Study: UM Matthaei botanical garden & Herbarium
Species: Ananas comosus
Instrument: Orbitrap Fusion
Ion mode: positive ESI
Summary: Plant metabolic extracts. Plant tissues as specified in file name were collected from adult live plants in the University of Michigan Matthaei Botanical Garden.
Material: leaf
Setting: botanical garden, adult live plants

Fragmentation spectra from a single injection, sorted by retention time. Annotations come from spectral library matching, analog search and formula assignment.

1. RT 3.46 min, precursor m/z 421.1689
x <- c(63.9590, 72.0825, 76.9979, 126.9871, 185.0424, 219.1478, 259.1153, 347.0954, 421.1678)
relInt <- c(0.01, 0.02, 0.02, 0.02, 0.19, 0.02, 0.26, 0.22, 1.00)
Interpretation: Ion C16H30NaO11+, likely [M+Na]+ of C16H30O11; structure open. Confidence 0.97.
Peak assignments: 126.9871 CH3O7+; 185.0424 C6H10NaO5+; 259.1153 C10H20NaO6+ loss of C6H10O5; 347.0954 C12H20NaO10+ loss of C4H10O; 421.1678 C16H30NaO11+ (precursor)

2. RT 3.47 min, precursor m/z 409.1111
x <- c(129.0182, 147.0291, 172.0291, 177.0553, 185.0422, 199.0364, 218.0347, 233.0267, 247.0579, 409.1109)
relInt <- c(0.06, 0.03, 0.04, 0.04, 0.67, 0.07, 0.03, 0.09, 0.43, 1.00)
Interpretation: Ion C17H22NaO10+, likely [M+Na]+ of C17H22O10; structure open. Confidence 0.97.
Peak assignments: 129.0182 C5H5O4+; 177.0553 C10H9O3+; 185.0422 C6H10NaO5+; 199.0364 C10H8NaO3+; 233.0267 C6H10NaO8+ loss of C11H12O2; 247.0579 C11H12NaO5+ loss of C6H10O5; 409.1109 C17H22NaO10+ (precursor)

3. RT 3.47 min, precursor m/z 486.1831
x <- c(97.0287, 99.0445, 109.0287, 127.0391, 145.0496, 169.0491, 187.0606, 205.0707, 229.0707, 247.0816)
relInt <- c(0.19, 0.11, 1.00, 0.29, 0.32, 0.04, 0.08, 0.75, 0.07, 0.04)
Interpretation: Ion C18H32NO14+, likely [M+NH4]+ of C18H28O14; structure open. Confidence 0.99.
Peak assignments: 97.0287 C5H5O2+; 99.0445 C5H7O2+; 109.0287 C6H5O2+; 145.0496 C6H9O4+; 169.0491 C8H9O4+; 187.0606 C8H11O5+; 205.0707 C8H13O6+; 229.0707 C10H13O6+; 247.0816 C10H15O7+
Ranked candidates for C18H28O14 [M+NH4]+: 6% CC(=O)OCC1OC(OC2(COC(C)=O)OC(CO)C(O)C2O)C(O)C(OC(C)=O)C1O; 5% CC(=O)OCC1OC(CO)(OC2OC(CO)C(O)C(OC(C)=O)C2O)C(O)C1OC(C)=O; 4% CC(=O)OCC1OC(OC2(CO)OC(COC(C)=O)C(OC(C)=O)C2O)C(O)C(O)C1O; 85% something else

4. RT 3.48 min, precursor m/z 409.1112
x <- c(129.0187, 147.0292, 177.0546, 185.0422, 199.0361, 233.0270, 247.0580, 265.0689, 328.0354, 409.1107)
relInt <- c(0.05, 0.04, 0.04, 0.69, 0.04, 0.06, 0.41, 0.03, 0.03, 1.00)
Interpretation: Ion C17H22NaO10+, likely [M+Na]+ of C17H22O10; structure open. Confidence 0.97.
Peak assignments: 129.0187 C5H5O4+; 147.0292 C5H7O5+; 177.0546 C10H9O3+; 185.0422 C6H10NaO5+; 199.0361 C10H8NaO3+; 233.0270 C6H10NaO8+ loss of C11H12O2; 247.0580 C11H12NaO5+ loss of C6H10O5; 265.0689 C11H14NaO6+ loss of C6H8O4; 409.1107 C17H22NaO10+ (precursor)

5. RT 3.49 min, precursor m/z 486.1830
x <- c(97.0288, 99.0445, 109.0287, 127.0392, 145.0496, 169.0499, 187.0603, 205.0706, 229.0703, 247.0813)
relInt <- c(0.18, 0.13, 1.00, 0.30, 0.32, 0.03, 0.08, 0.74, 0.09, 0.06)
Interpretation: Ion C18H32NO14+, likely [M+NH4]+ of C18H28O14; structure open. Confidence 0.99.
Peak assignments: 97.0288 C5H5O2+; 99.0445 C5H7O2+; 109.0287 C6H5O2+; 145.0496 C6H9O4+; 187.0603 C8H11O5+; 205.0706 C8H13O6+; 229.0703 C10H13O6+; 247.0813 C10H15O7+
Ranked candidates for C18H28O14 [M+NH4]+: 6% CC(=O)OCC1OC(OC2(COC(C)=O)OC(CO)C(O)C2O)C(O)C(OC(C)=O)C1O; 5% CC(=O)OCC1OC(CO)(OC2OC(CO)C(O)C(OC(C)=O)C2O)C(O)C1OC(C)=O; 4% CC(=O)OCC1OC(OC2(CO)OC(COC(C)=O)C(OC(C)=O)C2O)C(O)C(O)C1O; 85% something else

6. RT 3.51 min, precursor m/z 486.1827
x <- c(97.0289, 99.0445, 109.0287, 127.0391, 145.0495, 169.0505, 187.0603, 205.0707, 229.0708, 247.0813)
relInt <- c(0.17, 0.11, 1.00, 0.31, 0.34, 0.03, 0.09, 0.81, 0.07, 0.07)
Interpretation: Ion C18H32NO14+, likely [M+NH4]+ of C18H28O14; structure open. Confidence 0.99.
Peak assignments: 97.0289 C5H5O2+; 99.0445 C5H7O2+; 109.0287 C6H5O2+; 145.0495 C6H9O4+; 187.0603 C8H11O5+; 205.0707 C8H13O6+; 229.0708 C10H13O6+; 247.0813 C10H15O7+
Ranked candidates for C18H28O14 [M+NH4]+: 6% CC(=O)OCC1OC(OC2(COC(C)=O)OC(CO)C(O)C2O)C(O)C(OC(C)=O)C1O; 5% CC(=O)OCC1OC(CO)(OC2OC(CO)C(O)C(OC(C)=O)C2O)C(O)C1OC(C)=O; 4% CC(=O)OCC1OC(OC2(CO)OC(COC(C)=O)C(OC(C)=O)C2O)C(O)C(O)C1O; 85% something else

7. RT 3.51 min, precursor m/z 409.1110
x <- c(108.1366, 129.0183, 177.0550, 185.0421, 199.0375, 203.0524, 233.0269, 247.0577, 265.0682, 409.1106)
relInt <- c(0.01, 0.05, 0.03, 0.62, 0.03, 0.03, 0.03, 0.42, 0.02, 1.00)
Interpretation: Ion C17H22NaO10+, likely [M+Na]+ of C17H22O10; structure open. Confidence 0.98.
Peak assignments: 129.0183 C5H5O4+; 177.0550 C10H9O3+; 185.0421 C6H10NaO5+; 199.0375 C10H8NaO3+; 203.0524 C6H12NaO6+; 233.0269 C6H10NaO8+ loss of C11H12O2; 247.0577 C11H12NaO5+ loss of C6H10O5; 409.1106 C17H22NaO10+ (precursor)

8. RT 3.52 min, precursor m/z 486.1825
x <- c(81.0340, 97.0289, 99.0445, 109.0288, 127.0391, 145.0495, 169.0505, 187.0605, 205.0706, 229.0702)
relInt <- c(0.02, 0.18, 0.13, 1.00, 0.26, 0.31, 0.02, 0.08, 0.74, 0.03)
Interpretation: Ion C18H32NO14+, likely [M+NH4]+ of C18H28O14; structure open. Confidence 0.99.
Peak assignments: 97.0289 C5H5O2+; 99.0445 C5H7O2+; 109.0288 C6H5O2+; 145.0495 C6H9O4+; 187.0605 C8H11O5+; 205.0706 C8H13O6+
Ranked candidates for C18H28O14 [M+NH4]+: 6% CC(=O)OCC1OC(OC2(COC(C)=O)OC(CO)C(O)C2O)C(O)C(OC(C)=O)C1O; 5% CC(=O)OCC1OC(CO)(OC2OC(CO)C(O)C(OC(C)=O)C2O)C(O)C1OC(C)=O; 4% CC(=O)OCC1OC(OC2(CO)OC(COC(C)=O)C(OC(C)=O)C2O)C(O)C(O)C1O; 85% something else

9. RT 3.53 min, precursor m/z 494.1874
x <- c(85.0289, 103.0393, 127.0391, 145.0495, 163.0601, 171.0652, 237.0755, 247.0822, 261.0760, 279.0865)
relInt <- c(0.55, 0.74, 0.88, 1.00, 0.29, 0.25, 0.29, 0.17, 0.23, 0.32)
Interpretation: Ion C20H32NO13+, likely [M+NH4]+ of C20H28O13; structure open. Confidence 0.99.
Peak assignments: 85.0289 C4H5O2+; 103.0393 C4H7O3+; 145.0495 C6H9O4+; 163.0601 C6H11O5+; 171.0652 C8H11O4+; 237.0755 C12H13O5+; 247.0822 C10H15O7+; 261.0760 C14H13O5+

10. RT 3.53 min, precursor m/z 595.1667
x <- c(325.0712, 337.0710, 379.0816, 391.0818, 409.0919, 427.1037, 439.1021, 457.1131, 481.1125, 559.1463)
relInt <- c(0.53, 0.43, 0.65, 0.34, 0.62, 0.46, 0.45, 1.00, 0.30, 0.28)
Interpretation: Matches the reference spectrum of Vicenin 2. Formula C27H30O15, ion [M+H]+, structure c1c(-c2ccc(O)cc2)oc2c(C3OC(CO)C(O)C(O)C3O)c(O)c(C3OC(CO)C(O)C(O)C3O)c(O)c2c1=O. Alternative with the same formula: 5,7-dihydroxy-3-(4-hydroxyphenyl)-6,8-bis[3,4,5-trihydroxy-6-(hydroxymethyl)oxan-2-yl]chromen-4-one (O=c1c(-c2ccc(O)cc2)coc2c(C3OC(CO)C(O)C(O)C3O)c(O)c(C3OC(CO)C(O)C(O)C3O)c(O)c12).
Peak assignments: 325.0712 C18H13O6+; 337.0710 C19H13O6+; 427.1037 C22H19O9+ loss of C5H12O6; 457.1131 C23H21O10+ loss of C4H10O5; 481.1125 C25H21O10+ loss of C2H10O5; 559.1463 C27H27O13+ loss of 2 H2O

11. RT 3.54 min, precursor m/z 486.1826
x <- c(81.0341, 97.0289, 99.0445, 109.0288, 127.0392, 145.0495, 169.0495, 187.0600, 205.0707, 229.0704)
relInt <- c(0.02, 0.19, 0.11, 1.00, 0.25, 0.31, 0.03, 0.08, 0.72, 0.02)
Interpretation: Ion C18H32NO14+, likely [M+NH4]+ of C18H28O14; structure open. Confidence 0.99.
Peak assignments: 97.0289 C5H5O2+; 99.0445 C5H7O2+; 109.0288 C6H5O2+; 145.0495 C6H9O4+; 187.0600 C8H11O5+; 205.0707 C8H13O6+
Ranked candidates for C18H28O14 [M+NH4]+: 6% CC(=O)OCC1OC(OC2(COC(C)=O)OC(CO)C(O)C2O)C(O)C(OC(C)=O)C1O; 5% CC(=O)OCC1OC(CO)(OC2OC(CO)C(O)C(OC(C)=O)C2O)C(O)C1OC(C)=O; 4% CC(=O)OCC1OC(OC2(CO)OC(COC(C)=O)C(OC(C)=O)C2O)C(O)C(O)C1O; 85% something else

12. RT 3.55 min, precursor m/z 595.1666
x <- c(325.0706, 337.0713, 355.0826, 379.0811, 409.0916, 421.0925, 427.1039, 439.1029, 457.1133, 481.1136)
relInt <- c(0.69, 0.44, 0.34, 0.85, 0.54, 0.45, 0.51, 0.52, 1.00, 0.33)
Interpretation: [M+H]+, C27H30O15, OCC1OC(c2c(O)c(C3OC(CO)C(O)C(O)C3O)c(O)c3c(=O)cc(-c4ccc(O)cc4)oc23)C(O)C(O)C1O, Vicenin 2 [level 2].
Peak assignments: 325.0706 C18H13O6+; 337.0713 C19H13O6+; 355.0826 C19H15O7+; 427.1039 C22H19O9+ loss of C5H12O6; 457.1133 C23H21O10+ loss of C4H10O5; 481.1136 C25H21O10+ loss of C2H10O5
